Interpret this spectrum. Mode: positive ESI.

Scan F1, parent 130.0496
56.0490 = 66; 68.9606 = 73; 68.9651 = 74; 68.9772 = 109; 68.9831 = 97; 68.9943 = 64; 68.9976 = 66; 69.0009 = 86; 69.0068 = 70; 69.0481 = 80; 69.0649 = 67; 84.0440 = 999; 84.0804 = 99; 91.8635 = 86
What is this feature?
The ion is C5H8NO3+. (p = 1.00). tR 101 s.
Candidates for C5H7NO3 [M+H]+, with the chance of each: Pyroglutamic acid, O=C1CCC(C(=O)O)N1: 0.24; none of these: 0.76
Peak formulas, by exact mass: 56.0490 C3H6N+; 68.9976 C3HO2+; 84.0440 C4H6NO+

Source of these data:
Organism or sample type: Homo sapiens
Mass spectrometer: LTQ Orbitrap
Sample metadata: material: urine; treatment: blueberry (Vaccinium corymbosum) supplement; time: 24 h; method: positive ionization, DDA, LTQ Orbitrap
Study: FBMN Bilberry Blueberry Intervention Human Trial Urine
